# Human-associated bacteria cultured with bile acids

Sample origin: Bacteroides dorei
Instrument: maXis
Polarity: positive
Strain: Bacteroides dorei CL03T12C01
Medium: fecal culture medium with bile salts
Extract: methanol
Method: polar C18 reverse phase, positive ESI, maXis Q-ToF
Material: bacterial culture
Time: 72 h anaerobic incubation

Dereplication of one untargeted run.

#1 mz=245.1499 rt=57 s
84.0429:4 84.0815:7[C5H10N+] 86.0597:37[C4H8NO+] 86.0958:45[C5H12N+] 87.0314:6 105.0435:2 110.0721:2 115.0586:4 127.0826:2 128.1065:4 131.0576:5 132.0652:100[C5H10NO3+] 133.0711:6 137.0716:2 141.1030:3 153.1017:3 179.0289:13 197.0382:27 197.0767:2 199.0382:2 199.0712:2 200.1270:13
Call: Ion C11H21N2O4+, likely [M+H]+ of C11H20N2O4; structure open.
Chance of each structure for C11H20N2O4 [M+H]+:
  CC(C)CC(N)C(=O)N1CC(O)CC1C(=O)O, p=0.33
  isoleucyl-hydroxyproline, CCC(C)C(N)C(=O)N1CC(O)CC1C(=O)O, p=0.10
  not listed, p=0.57

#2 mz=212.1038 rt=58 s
84.0786:6 97.0757:2 98.0603:2 99.0905:5 116.0707:8[C5H10NO2+] 120.0800:3 121.0760:9[C7H9N2+] 125.0667:4 127.0874:5[C6H11N2O+] 138.1019:36[C7H12N3+] 139.1054:4 141.0667:4 142.0890:4 151.0297:2 153.0701:2 154.0734:3 155.0820:11[C7H11N2O2+] 166.0977:100[C8H12N3O+] 167.0990:11 184.1092:8 212.1033:27[C9H14N3O3+ precursor]
Call: Ion C9H14N3O3+, likely [M+H]+ of C9H13N3O3; structure open.

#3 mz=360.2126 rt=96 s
86.0963:100[C5H12N+] 87.0972:15 90.9758:6 98.9808:7 99.0895:6 107.0584:7 112.0400:7[C5H6NO2+] 129.0982:11 130.0520:30[C8H6N2+•] 132.0997:8 139.0550:12[C11H7+] 154.0876:6 166.0720:16 185.1638:41[C10H21N2O+] 186.0661:13[C10H8N3O+] 195.0734:8 198.0728:8[C4H12N3O6+] 201.1051:7 213.0155:8 213.1592:22[C11H21N2O2+] 214.1068:7[C10H16NO4+] 219.0744:6 224.9261:7 225.0348:7 227.0534:7 245.0050:7 245.1229:6 247.1346:37 248.1244:7[C9H18N3O5+] 269.1604:6 270.0956:8 272.0776:8 273.0547:7 280.1317:6 350.0703:6 358.2311:7
Call: Ion formula C16H30N3O6+; adduct and structure open.
Chance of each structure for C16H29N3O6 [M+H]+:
  Leu-Asp-Leu, CC(C)CC(N)C(=O)NC(CC(=O)O)C(=O)NC(CC(C)C)C(=O)O, p=0.15
  Leu-Val-Glu, CC(C)CC(N)C(=O)NC(C(=O)NC(CCC(=O)O)C(=O)O)C(C)C, p=0.14
  Ile-Asp-Ile, CCC(C)C(N)C(=O)NC(CC(=O)O)C(=O)NC(C(=O)O)C(C)CC, p=0.07
  Ile-Val-Glu, CCC(C)C(N)C(=O)NC(C(=O)NC(CCC(=O)O)C(=O)O)C(C)C, p=0.07
  not listed, p=0.57

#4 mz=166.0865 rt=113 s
77.0153:6 77.0371:10 79.0551:17[C6H7+] 80.9446:5 81.0532:6 81.9478:7 83.9493:4 84.9591:51 90.9007:6 91.0537:5[C7H7+] 93.0679:16 94.0661:4[C6H8N+] 95.0479:6 97.0105:8 98.0939:7 98.9559:4 102.9700:8 102.9931:4 103.0538:70[C8H7+] 104.9055:4 107.0495:5[C7H7O+] 118.0688:6 119.0765:7 120.0805:100[C8H10N+] 121.0822:9 122.0656:5 124.0100:4 124.0894:6 128.9693:4 129.0707:6 130.1032:6 138.0924:4 138.9483:5 148.1114:5 150.9700:6 161.9783:5
Call: Ion formula C9H12NO2+; adduct and structure open. Possibly formed in the source.

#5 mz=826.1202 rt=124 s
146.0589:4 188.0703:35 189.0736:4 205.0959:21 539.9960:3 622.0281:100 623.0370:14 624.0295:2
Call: No confident match or formula.
